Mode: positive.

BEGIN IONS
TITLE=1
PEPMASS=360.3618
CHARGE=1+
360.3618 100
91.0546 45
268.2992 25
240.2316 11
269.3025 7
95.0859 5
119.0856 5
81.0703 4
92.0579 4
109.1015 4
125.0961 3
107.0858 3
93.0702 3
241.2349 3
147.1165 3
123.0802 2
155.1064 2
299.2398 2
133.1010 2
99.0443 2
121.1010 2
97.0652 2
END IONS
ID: Ion formula C25H46N+; adduct and structure open. Likely class: Benzene and substituted derivatives. Observed at 259 s.
Peak assignments: 81.0703 = C6H9+; 91.0546 = C7H7+; 93.0702 = C7H9+; 95.0859 = C7H11+; 107.0858 = C8H11+; 109.1015 = C8H13+; 119.0856 = C9H11+; 121.1010 = C9H13+; 133.1010 = C10H13+; 147.1165 = C11H15+; 268.2992 = C18H38N+ (loss of C7H8); 360.3618 = C25H46N+ (precursor)

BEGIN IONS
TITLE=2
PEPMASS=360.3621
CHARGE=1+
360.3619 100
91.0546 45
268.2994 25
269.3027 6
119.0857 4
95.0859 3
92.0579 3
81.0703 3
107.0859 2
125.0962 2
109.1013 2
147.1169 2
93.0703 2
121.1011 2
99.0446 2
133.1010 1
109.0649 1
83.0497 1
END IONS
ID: [M]+ of C25H46N: Cetalkonium, CCCCCCCCCCCCCCCC[N+](C)(C)Cc1ccccc1, or an isomer much like it. Observed at 265 s.
Peak assignments: 81.0703 = C6H9+; 91.0546 = C7H7+; 95.0859 = C7H11+; 107.0859 = C8H11+; 109.1013 = C8H13+; 119.0857 = C9H11+; 268.2994 = C18H38N+ (loss of C7H8); 360.3619 = C25H46N+ (precursor)
Candidates for C25H46N [M]+, with the chance of each: Cetalkonium, CCCCCCCCCCCCCCCC[N+](C)(C)Cc1ccccc1 0.90; something else 0.10

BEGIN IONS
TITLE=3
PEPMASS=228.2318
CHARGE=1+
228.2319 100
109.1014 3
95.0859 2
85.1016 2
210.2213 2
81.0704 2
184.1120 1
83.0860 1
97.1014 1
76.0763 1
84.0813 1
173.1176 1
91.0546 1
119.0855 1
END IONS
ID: Tentative composition C14H30NO+. Observed at 266 s.
Peak assignments: 76.0763 = C3H10NO+ (loss of C11H20); 81.0704 = C6H9+ (loss of C8H21NO); 83.0860 = C6H11+ (loss of C8H19NO); 84.0813 = C5H10N+ (loss of C9H20O); 85.1016 = C6H13+ (loss of C8H17NO); 95.0859 = C7H11+ (loss of C7H19NO); 97.1014 = C7H13+ (loss of C7H17NO); 109.1014 = C8H13+ (loss of C6H17NO); 210.2213 = C14H28N+ (loss of H2O); 228.2319 = C14H30NO+ (precursor)

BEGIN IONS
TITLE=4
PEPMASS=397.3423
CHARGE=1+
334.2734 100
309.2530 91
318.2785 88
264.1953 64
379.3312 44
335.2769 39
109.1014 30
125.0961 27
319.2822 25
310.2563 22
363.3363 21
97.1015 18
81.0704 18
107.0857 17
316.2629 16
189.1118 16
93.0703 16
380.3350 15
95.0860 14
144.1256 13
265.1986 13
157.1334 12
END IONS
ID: Tentative composition C23H45N2O3+. Observed at 270 s.
Peak assignments: 81.0704 = C6H9+; 93.0703 = C7H9+; 95.0860 = C7H11+; 97.1015 = C7H13+; 107.0857 = C8H11+; 109.1014 = C8H13+; 125.0961 = C8H13O+; 157.1334 = C8H17N2O+; 309.2530 = C18H33N2O2+ (loss of C5H12O); 316.2629 = C21H34NO+ (loss of C2H11NO2); 318.2785 = C21H36NO+ (loss of C2H9NO2); 334.2734 = C21H36NO2+ (loss of C2H9NO); 379.3312 = C23H43N2O2+ (loss of H2O)

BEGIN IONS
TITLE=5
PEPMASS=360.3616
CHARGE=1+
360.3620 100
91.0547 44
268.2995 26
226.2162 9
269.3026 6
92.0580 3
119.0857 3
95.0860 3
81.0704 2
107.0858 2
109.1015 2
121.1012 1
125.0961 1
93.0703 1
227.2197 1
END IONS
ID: [M]+ of C25H46N: Cetalkonium, CCCCCCCCCCCCCCCC[N+](C)(C)Cc1ccccc1, or an isomer much like it. Likely class: Benzene and substituted derivatives. Observed at 271 s.
Peak assignments: 81.0704 = C6H9+; 91.0547 = C7H7+; 95.0860 = C7H11+; 107.0858 = C8H11+; 119.0857 = C9H11+; 268.2995 = C18H38N+ (loss of C7H8); 360.3620 = C25H46N+ (precursor)
Candidates for C25H46N [M]+, with the chance of each: Cetalkonium, CCCCCCCCCCCCCCCC[N+](C)(C)Cc1ccccc1 0.90; something else 0.10

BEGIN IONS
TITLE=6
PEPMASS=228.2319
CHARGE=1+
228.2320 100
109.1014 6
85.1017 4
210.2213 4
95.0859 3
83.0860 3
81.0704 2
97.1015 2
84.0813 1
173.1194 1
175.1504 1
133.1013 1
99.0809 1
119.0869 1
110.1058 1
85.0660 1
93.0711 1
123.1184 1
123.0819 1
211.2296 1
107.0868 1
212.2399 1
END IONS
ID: Ion formula C14H30NO+; adduct and structure open. Observed at 272 s.
Peak assignments: 81.0704 = C6H9+ (loss of C8H21NO); 83.0860 = C6H11+ (loss of C8H19NO); 84.0813 = C5H10N+ (loss of C9H20O); 85.1017 = C6H13+ (loss of C8H17NO); 95.0859 = C7H11+ (loss of C7H19NO); 97.1015 = C7H13+ (loss of C7H17NO); 99.0809 = C6H11O+ (loss of C8H19N); 109.1014 = C8H13+ (loss of C6H17NO); 210.2213 = C14H28N+ (loss of H2O); 228.2320 = C14H30NO+ (precursor)

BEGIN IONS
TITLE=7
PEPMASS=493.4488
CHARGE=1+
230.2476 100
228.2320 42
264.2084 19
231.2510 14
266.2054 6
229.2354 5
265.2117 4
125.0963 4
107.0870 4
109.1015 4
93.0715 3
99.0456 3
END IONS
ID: Unassigned. Observed at 274 s.

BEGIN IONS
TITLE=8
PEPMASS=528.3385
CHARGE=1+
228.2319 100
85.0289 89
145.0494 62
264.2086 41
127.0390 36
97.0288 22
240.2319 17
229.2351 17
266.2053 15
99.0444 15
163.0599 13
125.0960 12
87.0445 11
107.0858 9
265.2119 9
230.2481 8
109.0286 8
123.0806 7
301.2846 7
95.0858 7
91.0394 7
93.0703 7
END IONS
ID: Ion formula C24H50NO11+; adduct and structure open. Observed at 275 s.
Peak assignments: 85.0289 = C4H5O2+; 87.0445 = C4H7O2+; 91.0394 = C3H7O3+; 93.0703 = C7H9+; 95.0858 = C7H11+; 97.0288 = C5H5O2+; 99.0444 = C5H7O2+; 107.0858 = C8H11+; 109.0286 = C6H5O2+; 123.0806 = C8H11O+; 125.0960 = C8H13O+; 127.0390 = C6H7O3+; 145.0494 = C6H9O4+; 163.0599 = C6H11O5+; 228.2319 = C14H30NO+; 230.2481 = C14H32NO+; 240.2319 = C15H30NO+; 264.2086 = C17H28O2+•

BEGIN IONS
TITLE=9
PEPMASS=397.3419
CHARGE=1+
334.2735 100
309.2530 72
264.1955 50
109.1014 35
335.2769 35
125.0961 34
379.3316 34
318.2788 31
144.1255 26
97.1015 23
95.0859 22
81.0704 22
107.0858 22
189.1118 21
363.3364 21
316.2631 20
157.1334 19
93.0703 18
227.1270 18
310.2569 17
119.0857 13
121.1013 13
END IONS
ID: Tentative composition C23H45N2O3+. Observed at 275 s.
Peak assignments: 81.0704 = C6H9+; 93.0703 = C7H9+; 95.0859 = C7H11+; 97.1015 = C7H13+; 107.0858 = C8H11+; 109.1014 = C8H13+; 119.0857 = C9H11+; 121.1013 = C9H13+; 125.0961 = C8H13O+; 157.1334 = C8H17N2O+; 309.2530 = C18H33N2O2+ (loss of C5H12O); 316.2631 = C21H34NO+ (loss of C2H11NO2); 318.2788 = C21H36NO+ (loss of C2H9NO2); 334.2735 = C21H36NO2+ (loss of C2H9NO); 379.3316 = C23H43N2O2+ (loss of H2O)

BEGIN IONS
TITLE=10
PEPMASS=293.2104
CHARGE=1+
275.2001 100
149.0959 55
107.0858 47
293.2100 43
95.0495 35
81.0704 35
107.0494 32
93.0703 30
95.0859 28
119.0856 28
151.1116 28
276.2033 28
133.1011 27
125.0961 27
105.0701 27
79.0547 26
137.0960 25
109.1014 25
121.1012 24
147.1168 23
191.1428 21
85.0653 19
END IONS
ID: Ion formula C18H29O3+; adduct and structure open. Observed at 276 s.
Peak assignments: 79.0547 = C6H7+; 81.0704 = C6H9+; 85.0653 = C5H9O+; 93.0703 = C7H9+; 95.0495 = C6H7O+ (loss of C12H22O2); 95.0859 = C7H11+ (loss of C11H18O3); 105.0701 = C8H9+ (loss of C10H20O3); 107.0494 = C7H7O+ (loss of C11H22O2); 107.0858 = C8H11+ (loss of C10H18O3); 109.1014 = C8H13+ (loss of C10H16O3); 119.0856 = C9H11+ (loss of C9H18O3); 121.1012 = C9H13+ (loss of C9H16O3); 125.0961 = C8H13O+ (loss of C10H16O2); 133.1011 = C10H13+ (loss of C8H16O3); 137.0960 = C9H13O+ (loss of C9H16O2); 147.1168 = C11H15+ (loss of C7H14O3); 149.0959 = C10H13O+ (loss of C8H16O2); 151.1116 = C10H15O+ (loss of C8H14O2); 191.1428 = C13H19O+ (loss of C5H10O2); 275.2001 = C18H27O2+ (loss of H2O); 293.2100 = C18H29O3+ (precursor)

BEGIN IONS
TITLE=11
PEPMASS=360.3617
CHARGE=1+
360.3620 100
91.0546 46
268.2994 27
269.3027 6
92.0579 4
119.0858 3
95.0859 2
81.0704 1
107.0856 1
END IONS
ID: [M]+ of C25H46N: Cetalkonium, CCCCCCCCCCCCCCCC[N+](C)(C)Cc1ccccc1, or an isomer much like it. Observed at 277 s.
Peak assignments: 91.0546 = C7H7+; 95.0859 = C7H11+; 119.0858 = C9H11+; 268.2994 = C18H38N+ (loss of C7H8); 360.3620 = C25H46N+ (precursor)
Candidates for C25H46N [M]+, with the chance of each: Cetalkonium, CCCCCCCCCCCCCCCC[N+](C)(C)Cc1ccccc1 0.46; something else 0.54

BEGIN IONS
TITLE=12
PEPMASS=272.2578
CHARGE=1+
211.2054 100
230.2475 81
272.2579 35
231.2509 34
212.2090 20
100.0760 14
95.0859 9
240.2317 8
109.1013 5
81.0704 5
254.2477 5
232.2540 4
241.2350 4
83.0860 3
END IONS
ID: Ion formula C16H34NO2+; adduct and structure open. Observed at 281 s.
Peak assignments: 81.0704 = C6H9+ (loss of C10H25NO2); 95.0859 = C7H11+ (loss of C9H23NO2); 100.0760 = C5H10NO+ (loss of C11H24O); 109.1013 = C8H13+ (loss of C8H21NO2); 211.2054 = C14H27O+ (loss of C2H7NO); 230.2475 = C14H32NO+ (loss of C2H2O); 240.2317 = C15H30NO+ (loss of CH4O); 254.2477 = C16H32NO+ (loss of H2O); 272.2579 = C16H34NO2+ (precursor)

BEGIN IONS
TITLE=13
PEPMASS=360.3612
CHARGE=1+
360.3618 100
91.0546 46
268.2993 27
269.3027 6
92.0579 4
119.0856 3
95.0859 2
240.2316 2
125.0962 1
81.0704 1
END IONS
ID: [M]+ of C25H46N: Cetalkonium, CCCCCCCCCCCCCCCC[N+](C)(C)Cc1ccccc1, or an isomer much like it. Likely class: Benzene and substituted derivatives. Observed at 283 s.
Peak assignments: 91.0546 = C7H7+; 95.0859 = C7H11+; 119.0856 = C9H11+; 268.2993 = C18H38N+ (loss of C7H8); 360.3618 = C25H46N+ (precursor)
Candidates for C25H46N [M]+, with the chance of each: Cetalkonium, CCCCCCCCCCCCCCCC[N+](C)(C)Cc1ccccc1 0.46; something else 0.54

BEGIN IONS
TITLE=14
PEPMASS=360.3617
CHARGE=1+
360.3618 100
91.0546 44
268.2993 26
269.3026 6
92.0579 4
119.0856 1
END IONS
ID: [M]+ of C25H46N: Cetalkonium, CCCCCCCCCCCCCCCC[N+](C)(C)Cc1ccccc1, or an isomer much like it. Likely class: Benzene and substituted derivatives. Observed at 293 s.
Peak assignments: 91.0546 = C7H7+; 268.2993 = C18H38N+ (loss of C7H8); 360.3618 = C25H46N+ (precursor)
Candidates for C25H46N [M]+, with the chance of each: Cetalkonium, CCCCCCCCCCCCCCCC[N+](C)(C)Cc1ccccc1 0.48; something else 0.52

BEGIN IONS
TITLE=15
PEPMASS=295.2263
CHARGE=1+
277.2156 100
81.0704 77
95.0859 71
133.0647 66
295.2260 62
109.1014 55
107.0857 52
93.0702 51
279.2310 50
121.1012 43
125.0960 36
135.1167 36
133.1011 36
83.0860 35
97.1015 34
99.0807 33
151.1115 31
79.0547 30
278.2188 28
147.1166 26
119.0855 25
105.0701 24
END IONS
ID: Ion formula C18H31O3+; adduct and structure open. Observed at 293 s.
Peak assignments: 79.0547 = C6H7+; 81.0704 = C6H9+; 83.0860 = C6H11+; 93.0702 = C7H9+; 95.0859 = C7H11+; 97.1015 = C7H13+ (loss of C11H18O3); 99.0807 = C6H11O+ (loss of C12H20O2); 105.0701 = C8H9+ (loss of C10H22O3); 107.0857 = C8H11+ (loss of C10H20O3); 109.1014 = C8H13+ (loss of C10H18O3); 119.0855 = C9H11+ (loss of C9H20O3); 121.1012 = C9H13+ (loss of C9H18O3); 125.0960 = C8H13O+ (loss of C10H18O2); 133.0647 = C9H9O+ (loss of C9H22O2); 133.1011 = C10H13+ (loss of C8H18O3); 135.1167 = C10H15+ (loss of C8H16O3); 147.1166 = C11H15+ (loss of C7H16O3); 151.1115 = C10H15O+ (loss of C8H16O2); 277.2156 = C18H29O2+ (loss of H2O); 295.2260 = C18H31O3+ (precursor)

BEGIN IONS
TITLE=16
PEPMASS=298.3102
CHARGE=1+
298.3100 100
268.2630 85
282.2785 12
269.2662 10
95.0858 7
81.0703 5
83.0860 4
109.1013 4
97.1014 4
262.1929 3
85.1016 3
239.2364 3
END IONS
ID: Ion formula C19H40NO+; adduct and structure open. Observed at 295 s.
Peak assignments: 81.0703 = C6H9+; 83.0860 = C6H11+; 95.0858 = C7H11+; 97.1014 = C7H13+; 109.1013 = C8H13+ (loss of C11H27NO); 268.2630 = C17H34NO+ (loss of C2H6); 282.2785 = C18H36NO+ (loss of CH4); 298.3100 = C19H40NO+ (precursor)
Candidates for C19H40NO [M]+, with the chance of each: trimethyl(5-oxohexadecyl)azanium, CCCCCCCCCCCC(=O)CCCC[N+](C)(C)C 0.16; something else 0.84

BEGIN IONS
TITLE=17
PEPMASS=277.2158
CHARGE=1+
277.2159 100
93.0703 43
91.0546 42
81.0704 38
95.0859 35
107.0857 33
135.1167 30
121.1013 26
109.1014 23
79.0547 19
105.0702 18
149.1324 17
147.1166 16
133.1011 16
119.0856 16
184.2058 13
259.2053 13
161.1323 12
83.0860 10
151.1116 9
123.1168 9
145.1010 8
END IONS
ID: Ion formula C18H29O2+; adduct and structure open. May be an in-source fragment. Observed at 295 s.
Peak assignments: 79.0547 = C6H7+ (loss of C12H22O2); 81.0704 = C6H9+ (loss of C12H20O2); 83.0860 = C6H11+ (loss of C12H18O2); 91.0546 = C7H7+ (loss of C11H22O2); 93.0703 = C7H9+ (loss of C11H20O2); 95.0859 = C7H11+ (loss of C11H18O2); 105.0702 = C8H9+ (loss of C10H20O2); 107.0857 = C8H11+ (loss of C10H18O2); 109.1014 = C8H13+ (loss of C10H16O2); 119.0856 = C9H11+ (loss of C9H18O2); 121.1013 = C9H13+ (loss of C9H16O2); 123.1168 = C9H15+ (loss of C9H14O2); 133.1011 = C10H13+ (loss of C8H16O2); 135.1167 = C10H15+ (loss of C8H14O2); 145.1010 = C11H13+ (loss of C7H16O2); 147.1166 = C11H15+ (loss of C7H14O2); 149.1324 = C11H17+ (loss of C7H12O2); 151.1116 = C10H15O+ (loss of C8H14O); 161.1323 = C12H17+ (loss of C6H12O2); 259.2053 = C18H27O+ (loss of H2O); 277.2159 = C18H29O2+ (precursor)

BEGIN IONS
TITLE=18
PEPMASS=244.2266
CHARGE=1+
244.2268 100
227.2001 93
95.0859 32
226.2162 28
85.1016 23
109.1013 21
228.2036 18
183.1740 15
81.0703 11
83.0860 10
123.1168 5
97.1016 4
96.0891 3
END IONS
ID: Ion formula C14H30NO2+; adduct and structure open. Likely class: Organonitrogen compounds. Observed at 297 s.
Peak assignments: 81.0703 = C6H9+ (loss of C8H21NO2); 83.0860 = C6H11+ (loss of C8H19NO2); 85.1016 = C6H13+ (loss of C8H17NO2); 95.0859 = C7H11+ (loss of C7H19NO2); 97.1016 = C7H13+ (loss of C7H17NO2); 109.1013 = C8H13+ (loss of C6H17NO2); 123.1168 = C9H15+ (loss of C5H15NO2); 183.1740 = C12H23O+ (loss of C2H7NO); 226.2162 = C14H28NO+ (loss of H2O); 227.2001 = C14H27O2+ (loss of NH3); 244.2268 = C14H30NO2+ (precursor)

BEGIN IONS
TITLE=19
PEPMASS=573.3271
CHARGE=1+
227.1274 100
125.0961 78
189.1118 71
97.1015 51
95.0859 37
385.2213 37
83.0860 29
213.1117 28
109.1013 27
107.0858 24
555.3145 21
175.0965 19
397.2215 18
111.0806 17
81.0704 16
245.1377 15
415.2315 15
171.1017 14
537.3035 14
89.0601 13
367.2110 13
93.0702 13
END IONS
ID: Tentative composition C29H49O11+. Another ion of the same compound would help confirm this. Observed at 299 s.
Peak assignments: 81.0704 = C6H9+; 83.0860 = C6H11+; 89.0601 = C4H9O2+; 93.0702 = C7H9+; 95.0859 = C7H11+; 97.1015 = C7H13+; 107.0858 = C8H11+; 109.1013 = C8H13+; 111.0806 = C7H11O+; 125.0961 = C8H13O+; 171.1017 = C9H15O3+; 175.0965 = C8H15O4+; 189.1118 = C9H17O4+; 213.1117 = C11H17O4+; 227.1274 = C12H19O4+; 245.1377 = C12H21O5+; 367.2110 = C20H31O6+; 385.2213 = C20H33O7+ (loss of C9H16O4); 397.2215 = C21H33O7+ (loss of C8H16O4)

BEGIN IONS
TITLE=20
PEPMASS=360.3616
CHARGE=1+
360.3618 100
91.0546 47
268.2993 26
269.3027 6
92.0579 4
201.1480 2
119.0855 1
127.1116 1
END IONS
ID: [M]+ of C25H46N: Cetalkonium, CCCCCCCCCCCCCCCC[N+](C)(C)Cc1ccccc1, or an isomer much like it. Likely class: Benzene and substituted derivatives. Observed at 299 s.
Peak assignments: 91.0546 = C7H7+; 268.2993 = C18H38N+ (loss of C7H8); 360.3618 = C25H46N+ (precursor)
Candidates for C25H46N [M]+, with the chance of each: Cetalkonium, CCCCCCCCCCCCCCCC[N+](C)(C)Cc1ccccc1 0.47; something else 0.53

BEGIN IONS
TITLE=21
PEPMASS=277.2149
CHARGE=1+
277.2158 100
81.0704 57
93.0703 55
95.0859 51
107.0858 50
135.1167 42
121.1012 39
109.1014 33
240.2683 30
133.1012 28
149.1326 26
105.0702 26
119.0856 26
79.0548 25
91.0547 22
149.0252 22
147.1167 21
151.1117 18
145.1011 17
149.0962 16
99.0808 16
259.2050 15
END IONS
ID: Ion formula C18H29O2+; adduct and structure open. Observed at 301 s.
Peak assignments: 79.0548 = C6H7+ (loss of C12H22O2); 81.0704 = C6H9+ (loss of C12H20O2); 91.0547 = C7H7+ (loss of C11H22O2); 93.0703 = C7H9+ (loss of C11H20O2); 95.0859 = C7H11+ (loss of C11H18O2); 99.0808 = C6H11O+ (loss of C12H18O); 105.0702 = C8H9+ (loss of C10H20O2); 107.0858 = C8H11+ (loss of C10H18O2); 109.1014 = C8H13+ (loss of C10H16O2); 119.0856 = C9H11+ (loss of C9H18O2); 121.1012 = C9H13+ (loss of C9H16O2); 133.1012 = C10H13+ (loss of C8H16O2); 135.1167 = C10H15+ (loss of C8H14O2); 145.1011 = C11H13+ (loss of C7H16O2); 147.1167 = C11H15+ (loss of C7H14O2); 149.0962 = C10H13O+ (loss of C8H16O); 149.1326 = C11H17+ (loss of C7H12O2); 151.1117 = C10H15O+ (loss of C8H14O); 259.2050 = C18H27O+ (loss of H2O); 277.2158 = C18H29O2+ (precursor)

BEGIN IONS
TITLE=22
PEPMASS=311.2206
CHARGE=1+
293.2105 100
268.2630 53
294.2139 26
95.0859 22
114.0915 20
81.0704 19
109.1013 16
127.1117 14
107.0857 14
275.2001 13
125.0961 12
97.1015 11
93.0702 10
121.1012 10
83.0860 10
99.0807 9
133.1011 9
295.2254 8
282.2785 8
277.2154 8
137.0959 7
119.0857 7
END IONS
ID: Ion formula C18H31O4+; adduct and structure open. Likely class: Fatty Acyls. Observed at 304 s.
Peak assignments: 81.0704 = C6H9+; 83.0860 = C6H11+; 93.0702 = C7H9+; 95.0859 = C7H11+; 97.1015 = C7H13+; 99.0807 = C6H11O+; 107.0857 = C8H11+; 109.1013 = C8H13+; 119.0857 = C9H11+ (loss of C9H20O4); 121.1012 = C9H13+ (loss of C9H18O4); 125.0961 = C8H13O+ (loss of C10H18O3); 127.1117 = C8H15O+ (loss of C10H16O3); 133.1011 = C10H13+ (loss of C8H18O4); 137.0959 = C9H13O+ (loss of C9H18O3); 275.2001 = C18H27O2+ (loss of 2 H2O); 293.2105 = C18H29O3+ (loss of H2O)

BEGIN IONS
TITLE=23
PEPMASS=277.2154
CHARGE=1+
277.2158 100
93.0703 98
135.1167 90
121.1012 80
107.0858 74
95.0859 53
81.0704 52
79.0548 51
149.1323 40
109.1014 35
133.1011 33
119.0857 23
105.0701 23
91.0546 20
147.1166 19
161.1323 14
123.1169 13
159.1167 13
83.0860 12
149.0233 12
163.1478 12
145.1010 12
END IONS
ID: Ion formula C18H29O2+; adduct and structure open. Observed at 306 s.
Peak assignments: 79.0548 = C6H7+ (loss of C12H22O2); 81.0704 = C6H9+ (loss of C12H20O2); 83.0860 = C6H11+ (loss of C12H18O2); 91.0546 = C7H7+ (loss of C11H22O2); 93.0703 = C7H9+ (loss of C11H20O2); 95.0859 = C7H11+ (loss of C11H18O2); 105.0701 = C8H9+ (loss of C10H20O2); 107.0858 = C8H11+ (loss of C10H18O2); 109.1014 = C8H13+ (loss of C10H16O2); 119.0857 = C9H11+ (loss of C9H18O2); 121.1012 = C9H13+ (loss of C9H16O2); 123.1169 = C9H15+ (loss of C9H14O2); 133.1011 = C10H13+ (loss of C8H16O2); 135.1167 = C10H15+ (loss of C8H14O2); 145.1010 = C11H13+ (loss of C7H16O2); 147.1166 = C11H15+ (loss of C7H14O2); 149.1323 = C11H17+ (loss of C7H12O2); 159.1167 = C12H15+ (loss of C6H14O2); 161.1323 = C12H17+ (loss of C6H12O2); 163.1478 = C12H19+ (loss of C6H10O2); 277.2158 = C18H29O2+ (precursor)

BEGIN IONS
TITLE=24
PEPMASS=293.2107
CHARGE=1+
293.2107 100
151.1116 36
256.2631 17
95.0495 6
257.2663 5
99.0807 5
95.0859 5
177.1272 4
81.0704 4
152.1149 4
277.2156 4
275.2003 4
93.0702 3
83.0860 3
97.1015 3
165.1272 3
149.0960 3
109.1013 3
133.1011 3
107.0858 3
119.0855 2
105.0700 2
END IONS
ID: Ion formula C18H29O3+; adduct and structure open. Observed at 309 s.
Peak assignments: 81.0704 = C6H9+; 83.0860 = C6H11+; 93.0702 = C7H9+; 95.0495 = C6H7O+ (loss of C12H22O2); 95.0859 = C7H11+ (loss of C11H18O3); 97.1015 = C7H13+ (loss of C11H16O3); 99.0807 = C6H11O+ (loss of C12H18O2); 105.0700 = C8H9+ (loss of C10H20O3); 107.0858 = C8H11+ (loss of C10H18O3); 109.1013 = C8H13+ (loss of C10H16O3); 119.0855 = C9H11+ (loss of C9H18O3); 133.1011 = C10H13+ (loss of C8H16O3); 149.0960 = C10H13O+ (loss of C8H16O2); 151.1116 = C10H15O+ (loss of C8H14O2); 165.1272 = C11H17O+ (loss of C7H12O2); 177.1272 = C12H17O+ (loss of C6H12O2); 275.2003 = C18H27O2+ (loss of H2O); 293.2107 = C18H29O3+ (precursor)

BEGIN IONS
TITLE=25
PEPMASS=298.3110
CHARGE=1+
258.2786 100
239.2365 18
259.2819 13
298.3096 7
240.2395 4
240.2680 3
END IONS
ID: Ion formula C19H40NO+; adduct and structure open. Observed at 309 s.
Peak assignments: 239.2365 = C16H31O+ (loss of C3H9N); 258.2786 = C16H36NO+ (loss of C3H4); 298.3096 = C19H40NO+ (precursor)

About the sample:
Listed for the study as a whole: Homo sapiens, environmental samples
Mass spectrometer: Orbitrap (Q-Exactive)
Preparation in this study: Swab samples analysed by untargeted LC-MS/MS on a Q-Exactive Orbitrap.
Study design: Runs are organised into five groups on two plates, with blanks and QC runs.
Material: swab
Repository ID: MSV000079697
